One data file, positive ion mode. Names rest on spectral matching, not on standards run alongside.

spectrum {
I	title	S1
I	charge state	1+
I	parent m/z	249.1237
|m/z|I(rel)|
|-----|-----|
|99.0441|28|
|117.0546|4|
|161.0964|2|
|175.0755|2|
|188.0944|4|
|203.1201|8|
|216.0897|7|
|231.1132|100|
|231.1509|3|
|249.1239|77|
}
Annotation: C13H17N2O3+; most likely C13H16N2O3 as [M+H]+. No structure assigned. Estimated probability 0.70. Eluted at 3.0 min.
Possible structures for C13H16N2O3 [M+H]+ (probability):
- CC1=C(N2CC2)C(=O)C(CCO)=C(N2CC2)C1=O: 0.07
- Cc1c(CO)c2c(n1C)C(=O)C=C(N(C)C)C2=O: 0.07
- not listed: 0.86
Peaks:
- 249.1239: C13H17N2O3+ precursor
- 231.1132: C13H15N2O2+ loss of H2O
- 99.0441: C5H7O2+

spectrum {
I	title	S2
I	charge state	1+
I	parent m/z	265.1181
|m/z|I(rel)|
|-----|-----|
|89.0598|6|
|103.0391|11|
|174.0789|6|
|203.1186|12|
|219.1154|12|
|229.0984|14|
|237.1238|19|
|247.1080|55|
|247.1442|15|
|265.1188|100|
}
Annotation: Composition C13H17N2O4+; not identified further. Estimated probability 0.99. Eluted at 3.0 min.
Peaks:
- 265.1188: C13H17N2O4+ precursor
- 247.1080: C13H15N2O3+ loss of H2O
- 237.1238: C12H17N2O3+ loss of CO
- 203.1186: C12H15N2O+ loss of CH2O3
- 174.0789: C10H10N2O+•
- 103.0391: C4H7O3+
- 89.0598: C4H9O2+

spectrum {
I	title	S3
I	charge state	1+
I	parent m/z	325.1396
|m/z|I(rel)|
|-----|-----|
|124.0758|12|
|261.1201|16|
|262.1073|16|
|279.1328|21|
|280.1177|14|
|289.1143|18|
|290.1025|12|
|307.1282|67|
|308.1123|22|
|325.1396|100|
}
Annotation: Composition C15H21N2O6+; not identified further. Estimated probability 0.99. Eluted at 3.0 min.
Peaks:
- 325.1396: C15H21N2O6+ precursor
- 308.1123: C15H18NO6+ loss of NH3
- 307.1282: C15H19N2O5+ loss of H2O
- 290.1025: C15H16NO5+ loss of H2O + NH3
- 280.1177: C14H18NO5+ loss of CH3NO
- 262.1073: C14H16NO4+ loss of CH5NO2
- 124.0758: C7H10NO+

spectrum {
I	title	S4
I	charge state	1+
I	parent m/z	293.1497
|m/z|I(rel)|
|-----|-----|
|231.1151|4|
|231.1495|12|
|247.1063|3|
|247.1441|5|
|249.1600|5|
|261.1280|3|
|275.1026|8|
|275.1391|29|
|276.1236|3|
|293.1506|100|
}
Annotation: Composition C15H21N2O4+; not identified further. Estimated probability 0.99. Eluted at 3.0 min.
Peaks:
- 293.1506: C15H21N2O4+ precursor
- 276.1236: C15H18NO4+ loss of NH3
- 275.1391: C15H19N2O3+ loss of H2O
- 249.1600: C14H21N2O2+ loss of CO2
- 247.1441: C14H19N2O2+ loss of CH2O2
- 231.1495: C14H19N2O+ loss of CH2O3

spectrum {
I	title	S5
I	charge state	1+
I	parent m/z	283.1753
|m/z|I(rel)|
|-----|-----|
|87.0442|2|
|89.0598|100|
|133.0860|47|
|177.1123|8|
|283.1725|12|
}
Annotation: Putatively Hexaethylene glycol (C12H26O7, [M+H]+): OCCOCCOCCOCCOCCOCCO. Eluted at 3.0 min.
Peaks:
- 283.1725: C12H27O7+ precursor
- 177.1123: C8H17O4+
- 89.0598: C4H9O2+
- 87.0442: C4H7O2+

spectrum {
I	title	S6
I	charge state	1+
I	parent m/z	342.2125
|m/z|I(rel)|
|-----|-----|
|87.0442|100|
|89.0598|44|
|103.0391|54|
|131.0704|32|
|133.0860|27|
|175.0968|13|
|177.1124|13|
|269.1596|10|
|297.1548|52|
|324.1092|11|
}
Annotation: C14H32NO8+; most likely C14H28O8 as [M+NH4]+. No structure assigned. Estimated probability 0.92. Eluted at 3.1 min.
Possible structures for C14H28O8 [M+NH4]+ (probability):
- CCOC(=O)COCCOCCOCCOCCOCCO: 0.13
- formylmethyl hexaethylene glycol, O=CCOCCOCCOCCOCCOCCOCCO: 0.09
- not listed: 0.78
Peaks:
- 297.1548: C12H25O8+ loss of C2H7N
- 269.1596: C11H25O7+ loss of C3H7NO
- 177.1124: C8H17O4+
- 175.0968: C8H15O4+
- 131.0704: C6H11O3+
- 103.0391: C4H7O3+
- 89.0598: C4H9O2+
- 87.0442: C4H7O2+

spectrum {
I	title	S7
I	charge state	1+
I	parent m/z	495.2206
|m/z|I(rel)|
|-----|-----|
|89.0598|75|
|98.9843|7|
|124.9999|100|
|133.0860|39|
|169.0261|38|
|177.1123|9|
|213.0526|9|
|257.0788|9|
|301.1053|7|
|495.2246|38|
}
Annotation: C18H40O13P+; most likely C18H39O13P as [M+H]+. No structure assigned. Likely class: Organic phosphoric acids and derivatives. Estimated probability 0.98. Eluted at 3.1 min.
Possible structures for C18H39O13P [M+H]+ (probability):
- O=P(O)(O)OCCOCCOCCOCCOCCOCCOCCOCCOCCO (in silico): 0.19
- tris[2-[2-(2-hydroxyethoxy)ethoxy]ethyl] phosphate, O=P(OCCOCCOCCO)(OCCOCCOCCO)OCCOCCOCCO: 0.05
- not listed: 0.76
Peaks:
- 495.2246: C18H40O13P+ precursor
- 301.1053: C10H22O8P+
- 257.0788: C8H18O7P+
- 213.0526: C6H14O6P+
- 177.1123: C8H17O4+
- 169.0261: C4H10O5P+
- 124.9999: C2H6O4P+
- 98.9843: H4O4P+
- 89.0598: C4H9O2+

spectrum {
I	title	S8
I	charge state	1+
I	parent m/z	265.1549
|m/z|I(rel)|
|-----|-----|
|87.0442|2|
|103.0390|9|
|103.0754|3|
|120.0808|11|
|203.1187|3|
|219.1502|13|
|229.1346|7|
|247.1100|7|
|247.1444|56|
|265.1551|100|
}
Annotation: Composition C14H21N2O3+; not identified further. Estimated probability 1.00. Eluted at 3.1 min.
Peaks:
- 265.1551: C14H21N2O3+ precursor
- 247.1444: C14H19N2O2+ loss of H2O
- 229.1346: C14H17N2O+ loss of 2 H2O
- 219.1502: C13H19N2O+ loss of CH2O2
- 203.1187: C12H15N2O+ loss of C2H6O2
- 120.0808: C8H10N+
- 103.0754: C5H11O2+
- 103.0390: C4H7O3+

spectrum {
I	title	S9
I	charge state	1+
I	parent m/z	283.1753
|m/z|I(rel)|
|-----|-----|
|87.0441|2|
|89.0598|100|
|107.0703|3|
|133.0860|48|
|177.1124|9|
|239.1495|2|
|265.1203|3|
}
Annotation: [M+H]+, C12H26O7, OCCOCCOCCOCCOCCOCCO, Hexaethylene glycol [level 2]. Belongs to Organooxygen compounds. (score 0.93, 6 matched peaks). Eluted at 3.2 min.
Peaks:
- 239.1495: C10H23O6+ loss of C2H4O
- 177.1124: C8H17O4+
- 89.0598: C4H9O2+
- 87.0441: C4H7O2+

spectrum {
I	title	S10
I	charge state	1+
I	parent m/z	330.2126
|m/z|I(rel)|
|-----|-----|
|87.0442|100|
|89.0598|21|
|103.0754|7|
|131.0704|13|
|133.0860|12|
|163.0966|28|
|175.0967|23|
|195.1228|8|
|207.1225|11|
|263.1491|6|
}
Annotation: C13H32NO8+; most likely C13H28O8 as [M+NH4]+. No structure assigned. Estimated probability 0.92. Eluted at 3.2 min.
Peaks:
- 263.1491: C12H23O6+ loss of CH9NO2
- 195.1228: C8H19O5+
- 175.0967: C8H15O4+
- 163.0966: C7H15O4+
- 131.0704: C6H11O3+
- 103.0754: C5H11O2+
- 89.0598: C4H9O2+
- 87.0442: C4H7O2+

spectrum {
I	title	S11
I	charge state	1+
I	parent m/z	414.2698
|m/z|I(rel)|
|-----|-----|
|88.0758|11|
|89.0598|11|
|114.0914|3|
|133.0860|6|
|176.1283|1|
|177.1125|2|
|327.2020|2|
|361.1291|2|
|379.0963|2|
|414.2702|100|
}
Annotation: C18H40NO9+; most likely C18H39NO9 as [M+H]+. No structure assigned. Estimated probability 0.95. Eluted at 3.2 min.
Possible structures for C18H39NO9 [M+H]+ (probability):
- NCCOCCOCCOCCOCCOCCOCCOCCOCCO: 0.17
- OCCNCCOCCOCCOCCOCCOCCOCCOCCO: 0.09
- not listed: 0.74
Peaks:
- 414.2702: C18H40NO9+ precursor
- 327.2020: C14H31O8+ loss of C4H9NO
- 177.1125: C8H17O4+
- 176.1283: C8H18NO3+
- 114.0914: C6H12NO+
- 89.0598: C4H9O2+
- 88.0758: C4H10NO+

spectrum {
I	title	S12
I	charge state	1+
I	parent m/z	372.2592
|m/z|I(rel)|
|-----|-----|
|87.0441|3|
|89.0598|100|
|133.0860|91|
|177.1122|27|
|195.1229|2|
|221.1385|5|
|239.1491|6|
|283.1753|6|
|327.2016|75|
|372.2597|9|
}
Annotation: C16H38NO8+; most likely C16H34O8 as [M+NH4]+. No structure assigned. Likely class: Organooxygen compounds. Estimated probability 0.96. Eluted at 3.2 min.
Possible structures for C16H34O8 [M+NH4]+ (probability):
- CCOCCOCCOCCOCCOCCOCCOCCO: 0.20
- not listed: 0.80
Peaks:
- 372.2597: C16H38NO8+ precursor
- 327.2016: C14H31O8+ loss of C2H7N
- 283.1753: C12H27O7+ loss of C4H11NO
- 239.1491: C10H23O6+
- 177.1122: C8H17O4+
- 89.0598: C4H9O2+

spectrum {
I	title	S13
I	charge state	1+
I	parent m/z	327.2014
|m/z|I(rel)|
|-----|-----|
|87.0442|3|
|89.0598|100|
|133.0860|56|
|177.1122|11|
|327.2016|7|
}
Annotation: Composition C14H31O8+; not identified further. Likely class: Organooxygen compounds. Estimated probability 1.00. Eluted at 3.2 min.
Peaks:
- 327.2016: C14H31O8+ precursor
- 177.1122: C8H17O4+
- 89.0598: C4H9O2+

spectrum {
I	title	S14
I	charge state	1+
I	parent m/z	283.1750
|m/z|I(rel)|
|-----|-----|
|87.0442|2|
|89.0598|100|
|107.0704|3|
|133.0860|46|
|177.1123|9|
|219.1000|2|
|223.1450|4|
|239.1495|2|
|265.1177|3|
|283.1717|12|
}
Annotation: Hexaethylene glycol, C12H26O7, [M+H]+, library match (level 2). SMILES OCCOCCOCCOCCOCCOCCO. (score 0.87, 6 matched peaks). Eluted at 3.2 min.
Peaks:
- 239.1495: C10H23O6+ loss of C2H4O
- 177.1123: C8H17O4+
- 89.0598: C4H9O2+
- 87.0442: C4H7O2+

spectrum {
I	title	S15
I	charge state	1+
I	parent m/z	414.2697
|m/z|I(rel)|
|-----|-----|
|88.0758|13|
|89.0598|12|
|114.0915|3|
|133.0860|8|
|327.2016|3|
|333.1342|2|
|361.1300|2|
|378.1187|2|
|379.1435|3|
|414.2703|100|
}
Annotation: C18H40NO9+; most likely C18H39NO9 as [M+H]+. No structure assigned. Estimated probability 0.96. Eluted at 3.3 min.
Possible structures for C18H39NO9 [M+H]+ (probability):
- NCCOCCOCCOCCOCCOCCOCCOCCOCCO: 0.17
- OCCNCCOCCOCCOCCOCCOCCOCCOCCO: 0.09
- not listed: 0.74
Peaks:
- 414.2703: C18H40NO9+ precursor
- 327.2016: C14H31O8+ loss of C4H9NO
- 114.0915: C6H12NO+
- 89.0598: C4H9O2+
- 88.0758: C4H10NO+

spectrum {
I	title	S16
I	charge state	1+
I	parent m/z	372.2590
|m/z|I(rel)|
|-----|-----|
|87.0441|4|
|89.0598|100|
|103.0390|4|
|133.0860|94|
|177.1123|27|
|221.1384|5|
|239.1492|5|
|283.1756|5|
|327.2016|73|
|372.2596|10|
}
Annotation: C16H38NO8+; most likely C16H34O8 as [M+NH4]+. No structure assigned. Likely class: Organooxygen compounds. Estimated probability 0.96. Eluted at 3.3 min.
Possible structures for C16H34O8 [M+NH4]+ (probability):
- CCOCCOCCOCCOCCOCCOCCOCCO: 0.20
- not listed: 0.80
Peaks:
- 372.2596: C16H38NO8+ precursor
- 327.2016: C14H31O8+ loss of C2H7N
- 283.1756: C12H27O7+ loss of C4H11NO
- 239.1492: C10H23O6+
- 177.1123: C8H17O4+
- 89.0598: C4H9O2+

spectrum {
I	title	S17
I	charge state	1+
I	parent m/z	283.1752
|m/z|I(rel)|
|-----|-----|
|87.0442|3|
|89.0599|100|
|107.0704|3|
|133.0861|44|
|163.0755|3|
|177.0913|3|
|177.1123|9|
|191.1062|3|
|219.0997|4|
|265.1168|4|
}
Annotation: Formula C12H26O7, ion [M+H]+. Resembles Hexaethylene glycol (OCCOCCOCCOCCOCCOCCO) but not peak for peak; possibly an isomer. Compound class: Organic oxygen compounds > Organooxygen compounds. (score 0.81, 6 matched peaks). Eluted at 3.3 min.
Peaks:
- 177.1123: C8H17O4+
- 89.0599: C4H9O2+
- 87.0442: C4H7O2+

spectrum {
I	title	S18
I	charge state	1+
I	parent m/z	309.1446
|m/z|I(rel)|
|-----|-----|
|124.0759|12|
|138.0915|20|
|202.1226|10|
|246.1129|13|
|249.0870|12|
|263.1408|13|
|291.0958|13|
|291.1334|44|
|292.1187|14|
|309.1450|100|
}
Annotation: Composition C15H21N2O5+; not identified further. Estimated probability 0.99. Eluted at 3.4 min.
Peaks:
- 309.1450: C15H21N2O5+ precursor
- 292.1187: C15H18NO5+ loss of NH3
- 291.1334: C15H19N2O4+ loss of H2O
- 249.0870: C12H13N2O4+ loss of C3H8O
- 246.1129: C14H16NO3+ loss of CH5NO2
- 202.1226: C13H16NO+
- 138.0915: C8H12NO+
- 124.0759: C7H10NO+

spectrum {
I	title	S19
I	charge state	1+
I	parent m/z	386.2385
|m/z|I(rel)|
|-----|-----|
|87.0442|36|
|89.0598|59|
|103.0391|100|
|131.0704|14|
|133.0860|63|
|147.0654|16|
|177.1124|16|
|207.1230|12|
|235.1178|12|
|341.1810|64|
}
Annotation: C16H36NO9+; most likely C16H32O9 as [M+NH4]+. No structure assigned. Estimated probability 0.97. Eluted at 3.4 min.
Possible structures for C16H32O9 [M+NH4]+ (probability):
- CCOC(=O)COCCOCCOCCOCCOCCOCCO: 0.14
- not listed: 0.86
Peaks:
- 341.1810: C14H29O9+ loss of C2H7N
- 207.1230: C9H19O5+
- 177.1124: C8H17O4+
- 147.0654: C6H11O4+
- 131.0704: C6H11O3+
- 103.0391: C4H7O3+
- 89.0598: C4H9O2+
- 87.0442: C4H7O2+

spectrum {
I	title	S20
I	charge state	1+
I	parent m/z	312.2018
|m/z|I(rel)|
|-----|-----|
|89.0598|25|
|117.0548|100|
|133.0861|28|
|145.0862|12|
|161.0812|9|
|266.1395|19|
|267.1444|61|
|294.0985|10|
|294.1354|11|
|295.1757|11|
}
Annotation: C13H30NO7+; most likely C13H26O7 as [M+NH4]+. No structure assigned. Estimated probability 0.95. Eluted at 3.4 min.
Possible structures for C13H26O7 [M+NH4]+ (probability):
- CCOCCOCCOCCOCCOCC(=O)OC: 0.11
- not listed: 0.89
Peaks:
- 295.1757: C13H27O7+ loss of NH3
- 267.1444: C11H23O7+ loss of C2H7N
- 161.0812: C7H13O4+
- 145.0862: C7H13O3+
- 117.0548: C5H9O3+
- 89.0598: C4H9O2+

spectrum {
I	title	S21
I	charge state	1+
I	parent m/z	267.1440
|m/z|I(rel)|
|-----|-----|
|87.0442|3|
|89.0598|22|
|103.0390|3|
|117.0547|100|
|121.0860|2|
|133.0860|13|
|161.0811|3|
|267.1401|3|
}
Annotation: Composition C11H23O7+; not identified further. Estimated probability 1.00. Eluted at 3.4 min.
Peaks:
- 117.0547: C5H9O3+
- 89.0598: C4H9O2+

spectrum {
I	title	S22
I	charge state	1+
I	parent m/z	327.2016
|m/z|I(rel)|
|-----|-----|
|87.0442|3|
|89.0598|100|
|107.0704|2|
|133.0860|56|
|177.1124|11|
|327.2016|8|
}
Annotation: Composition C14H31O8+; not identified further. Estimated probability 1.00. Eluted at 3.4 min.
Peaks:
- 327.2016: C14H31O8+ precursor
- 177.1124: C8H17O4+
- 89.0598: C4H9O2+

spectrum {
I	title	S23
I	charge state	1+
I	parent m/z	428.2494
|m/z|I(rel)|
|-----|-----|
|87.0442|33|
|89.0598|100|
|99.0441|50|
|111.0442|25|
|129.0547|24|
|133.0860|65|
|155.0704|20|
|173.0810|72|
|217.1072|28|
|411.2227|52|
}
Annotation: C18H38NO10+; most likely C18H34O10 as [M+NH4]+. No structure assigned. Estimated probability 0.97. Eluted at 3.5 min.
Peaks:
- 411.2227: C18H35O10+ loss of NH3
- 217.1072: C10H17O5+
- 173.0810: C8H13O4+
- 155.0704: C8H11O3+
- 129.0547: C6H9O3+
- 111.0442: C6H7O2+
- 99.0441: C5H7O2+
- 89.0598: C4H9O2+
- 87.0442: C4H7O2+

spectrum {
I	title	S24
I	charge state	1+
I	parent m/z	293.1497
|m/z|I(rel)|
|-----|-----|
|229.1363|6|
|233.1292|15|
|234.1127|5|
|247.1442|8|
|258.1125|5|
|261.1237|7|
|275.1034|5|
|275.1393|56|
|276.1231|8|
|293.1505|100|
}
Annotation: Composition C15H21N2O4+; not identified further. Estimated probability 1.00. Eluted at 3.5 min.
Peaks:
- 293.1505: C15H21N2O4+ precursor
- 276.1231: C15H18NO4+ loss of NH3
- 275.1393: C15H19N2O3+ loss of H2O
- 261.1237: C14H17N2O3+ loss of CH4O
- 258.1125: C15H16NO3+ loss of H2O + NH3
- 247.1442: C14H19N2O2+ loss of CH2O2
- 234.1127: C13H16NO3+ loss of C2H5NO
- 233.1292: C13H17N2O2+ loss of C2H4O2

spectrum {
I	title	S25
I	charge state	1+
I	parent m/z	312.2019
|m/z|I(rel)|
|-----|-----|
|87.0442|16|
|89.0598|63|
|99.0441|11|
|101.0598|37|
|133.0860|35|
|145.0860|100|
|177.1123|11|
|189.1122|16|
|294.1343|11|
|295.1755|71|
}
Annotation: C13H30NO7+; most likely C13H26O7 as [M+NH4]+. No structure assigned. Estimated probability 1.00. Eluted at 3.5 min.
Possible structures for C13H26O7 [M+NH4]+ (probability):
- CCOC(=O)CCOCCOCCOCCOCCO: 0.22
- not listed: 0.78
Peaks:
- 295.1755: C13H27O7+ loss of NH3
- 177.1123: C8H17O4+
- 145.0860: C7H13O3+
- 101.0598: C5H9O2+
- 99.0441: C5H7O2+
- 89.0598: C4H9O2+
- 87.0442: C4H7O2+

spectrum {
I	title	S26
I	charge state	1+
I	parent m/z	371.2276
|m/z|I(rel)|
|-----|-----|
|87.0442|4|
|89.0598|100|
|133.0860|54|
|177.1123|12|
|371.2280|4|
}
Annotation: Composition C16H35O9+; not identified further. Likely class: Organooxygen compounds. Estimated probability 0.99. Eluted at 3.6 min.
Peaks:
- 371.2280: C16H35O9+ precursor
- 177.1123: C8H17O4+
- 89.0598: C4H9O2+
- 87.0442: C4H7O2+

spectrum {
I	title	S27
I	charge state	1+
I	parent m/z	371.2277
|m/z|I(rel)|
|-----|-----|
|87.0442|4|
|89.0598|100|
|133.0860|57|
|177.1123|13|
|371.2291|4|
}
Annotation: Composition C16H35O9+; not identified further. Likely class: Organooxygen compounds. May be an in-source fragment. Estimated probability 0.99. Eluted at 3.7 min.
Peaks:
- 371.2291: C16H35O9+ precursor
- 177.1123: C8H17O4+
- 89.0598: C4H9O2+
- 87.0442: C4H7O2+

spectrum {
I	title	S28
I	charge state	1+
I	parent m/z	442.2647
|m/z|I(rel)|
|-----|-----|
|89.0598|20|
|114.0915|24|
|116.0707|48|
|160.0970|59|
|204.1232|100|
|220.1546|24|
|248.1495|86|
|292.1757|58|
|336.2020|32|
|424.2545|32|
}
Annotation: Ion formula probably C19H40NO10+. Estimated probability 0.84. Eluted at 3.7 min.
Peaks:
- 424.2545: C19H38NO9+ loss of H2O
- 336.2020: C15H30NO7+
- 292.1757: C13H26NO6+
- 248.1495: C11H22NO5+
- 220.1546: C10H22NO4+
- 204.1232: C9H18NO4+
- 160.0970: C7H14NO3+
- 116.0707: C5H10NO2+
- 114.0915: C6H12NO+
- 89.0598: C4H9O2+

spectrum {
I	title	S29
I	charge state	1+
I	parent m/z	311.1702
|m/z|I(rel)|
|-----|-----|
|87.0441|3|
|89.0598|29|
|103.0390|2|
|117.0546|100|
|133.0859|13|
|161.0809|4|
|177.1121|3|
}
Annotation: Composition C13H27O8+; not identified further. Likely class: Carboxylic acids and derivatives. Estimated probability 1.00. Eluted at 3.7 min.
Peaks:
- 161.0809: C7H13O4+
- 117.0546: C5H9O3+
- 89.0598: C4H9O2+

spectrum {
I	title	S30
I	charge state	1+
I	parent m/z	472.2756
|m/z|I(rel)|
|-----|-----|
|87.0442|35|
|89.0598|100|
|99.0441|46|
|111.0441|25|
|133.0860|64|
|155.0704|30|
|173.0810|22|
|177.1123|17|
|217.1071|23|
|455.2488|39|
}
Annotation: C20H42NO11+; most likely C20H38O11 as [M+NH4]+. No structure assigned. Estimated probability 0.94. Eluted at 3.7 min.
Possible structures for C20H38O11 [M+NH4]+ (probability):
- OCCOCCOCCOCCOC1COC2C(OCCOCCOCCO)COC12 (in silico): 0.12
- OCCOCCOCCOCCOC=COC=COCCOCCOCCOCCO (in silico): 0.03
- not listed: 0.85
Peaks:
- 455.2488: C20H39O11+ loss of NH3
- 217.1071: C10H17O5+
- 177.1123: C8H17O4+
- 173.0810: C8H13O4+
- 155.0704: C8H11O3+
- 111.0441: C6H7O2+
- 99.0441: C5H7O2+
- 89.0598: C4H9O2+
- 87.0442: C4H7O2+

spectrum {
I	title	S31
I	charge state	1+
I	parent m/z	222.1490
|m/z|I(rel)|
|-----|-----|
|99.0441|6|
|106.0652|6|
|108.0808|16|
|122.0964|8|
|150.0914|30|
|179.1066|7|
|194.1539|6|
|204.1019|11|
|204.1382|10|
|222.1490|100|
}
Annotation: Composition C13H20NO2+; not identified further. Estimated probability 1.00. Eluted at 3.7 min.
Peaks:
- 222.1490: C13H20NO2+ precursor
- 204.1382: C13H18NO+ loss of H2O
- 194.1539: C12H20NO+ loss of CO
- 179.1066: C11H15O2+ loss of C2H5N
- 150.0914: C9H12NO+ loss of C4H8O
- 122.0964: C8H12N+
- 108.0808: C7H10N+
- 106.0652: C7H8N+
- 99.0441: C5H7O2+

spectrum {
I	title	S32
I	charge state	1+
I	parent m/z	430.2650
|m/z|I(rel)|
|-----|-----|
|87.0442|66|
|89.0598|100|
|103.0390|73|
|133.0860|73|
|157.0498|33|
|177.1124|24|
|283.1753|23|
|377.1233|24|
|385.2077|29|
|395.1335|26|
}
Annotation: C18H40NO10+; most likely C18H36O10 as [M+NH4]+. No structure assigned. Estimated probability 0.94. Eluted at 3.7 min.
Peaks:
- 385.2077: C16H33O10+ loss of C2H7N
- 283.1753: C12H27O7+
- 177.1124: C8H17O4+
- 157.0498: C7H9O4+
- 103.0390: C4H7O3+
- 89.0598: C4H9O2+
- 87.0442: C4H7O2+

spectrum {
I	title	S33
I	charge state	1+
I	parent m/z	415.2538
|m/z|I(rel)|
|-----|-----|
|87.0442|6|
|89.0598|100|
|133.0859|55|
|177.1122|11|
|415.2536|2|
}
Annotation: Level 3: C18H38O10 | [M+H]+ | Nonaethylene glycol or isomer | OCCOCCOCCOCCOCCOCCOCCOCCOCCO. Belongs to Organooxygen compounds. Eluted at 3.8 min.
Peaks:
- 415.2536: C18H39O10+ precursor
- 177.1122: C8H17O4+
- 89.0598: C4H9O2+
- 87.0442: C4H7O2+

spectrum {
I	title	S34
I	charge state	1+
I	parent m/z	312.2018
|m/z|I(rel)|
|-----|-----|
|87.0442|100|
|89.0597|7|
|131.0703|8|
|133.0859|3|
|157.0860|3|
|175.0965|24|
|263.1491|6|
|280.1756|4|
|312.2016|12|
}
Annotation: C13H30NO7+; most likely C13H26O7 as [M+NH4]+. No structure assigned. Likely class: Organooxygen compounds. Estimated probability 0.99. Eluted at 3.9 min.
Possible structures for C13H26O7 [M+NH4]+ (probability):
- COCCOCCOCCOCCOCCOC(C)=O: 0.18
- 2-methoxy-1,4,7,10,13,16-hexaoxacyclooctadecane, COC1COCCOCCOCCOCCOCCO1: 0.07
- COCCOCCOCCOCCOCCOCC=O: 0.03
- not listed: 0.72
Peaks:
- 312.2016: C13H30NO7+ precursor
- 280.1756: C12H26NO6+ loss of CH4O
- 263.1491: C12H23O6+ loss of CH7NO
- 131.0703: C6H11O3+
- 89.0597: C4H9O2+
- 87.0442: C4H7O2+

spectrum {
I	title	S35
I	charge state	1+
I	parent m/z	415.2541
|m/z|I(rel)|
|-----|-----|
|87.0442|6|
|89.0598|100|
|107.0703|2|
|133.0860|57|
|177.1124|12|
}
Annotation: Formula C18H38O10, ion [M+H]+. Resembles Nonaethylene glycol (OCCOCCOCCOCCOCCOCCOCCOCCOCCO) but not peak for peak; possibly an isomer. Class: Organooxygen compounds. Eluted at 4.0 min.
Peaks:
- 177.1124: C8H17O4+
- 107.0703: C4H11O3+
- 89.0598: C4H9O2+
- 87.0442: C4H7O2+

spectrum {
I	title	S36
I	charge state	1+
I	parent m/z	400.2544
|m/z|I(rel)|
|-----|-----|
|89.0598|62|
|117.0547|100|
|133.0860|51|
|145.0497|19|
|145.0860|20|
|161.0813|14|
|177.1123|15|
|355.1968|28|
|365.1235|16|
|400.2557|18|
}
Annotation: C17H38NO9+; most likely C17H34O9 as [M+NH4]+. No structure assigned. Estimated probability 0.98. Eluted at 4.0 min.
Possible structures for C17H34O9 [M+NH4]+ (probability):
- CCOC(=O)CCOCCOCCOCCOCCOCCOCCO: 0.44
- CCOCCOCCOCCOCCOCCOCCOCC(=O)OC: 0.03
- not listed: 0.53
Peaks:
- 400.2557: C17H38NO9+ precursor
- 355.1968: C15H31O9+ loss of C2H7N
- 177.1123: C8H17O4+
- 161.0813: C7H13O4+
- 145.0860: C7H13O3+
- 145.0497: C6H9O4+
- 117.0547: C5H9O3+
- 89.0598: C4H9O2+

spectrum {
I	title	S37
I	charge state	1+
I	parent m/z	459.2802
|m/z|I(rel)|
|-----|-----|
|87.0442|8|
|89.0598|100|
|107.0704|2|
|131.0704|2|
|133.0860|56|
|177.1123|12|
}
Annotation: Composition C20H43O11+; not identified further. Likely class: Organooxygen compounds. Estimated probability 0.99. Eluted at 4.2 min.
Peaks:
- 177.1123: C8H17O4+
- 89.0598: C4H9O2+
- 87.0442: C4H7O2+

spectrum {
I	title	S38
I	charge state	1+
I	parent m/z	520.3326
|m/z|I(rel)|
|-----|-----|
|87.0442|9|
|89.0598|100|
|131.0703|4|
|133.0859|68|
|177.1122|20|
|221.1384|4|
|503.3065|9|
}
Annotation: undecaethylene glycol, C22H46O12, [M+NH4]+, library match (level 2). SMILES OCCOCCOCCOCCOCCOCCOCCOCCOCCOCCOCCO. Eluted at 4.2 min.
Peaks:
- 503.3065: C22H47O12+ loss of NH3
- 221.1384: C10H21O5+
- 177.1122: C8H17O4+
- 131.0703: C6H11O3+
- 89.0598: C4H9O2+
- 87.0442: C4H7O2+

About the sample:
Source given for the study: environmental samples
Instrument: Q Exactive
Study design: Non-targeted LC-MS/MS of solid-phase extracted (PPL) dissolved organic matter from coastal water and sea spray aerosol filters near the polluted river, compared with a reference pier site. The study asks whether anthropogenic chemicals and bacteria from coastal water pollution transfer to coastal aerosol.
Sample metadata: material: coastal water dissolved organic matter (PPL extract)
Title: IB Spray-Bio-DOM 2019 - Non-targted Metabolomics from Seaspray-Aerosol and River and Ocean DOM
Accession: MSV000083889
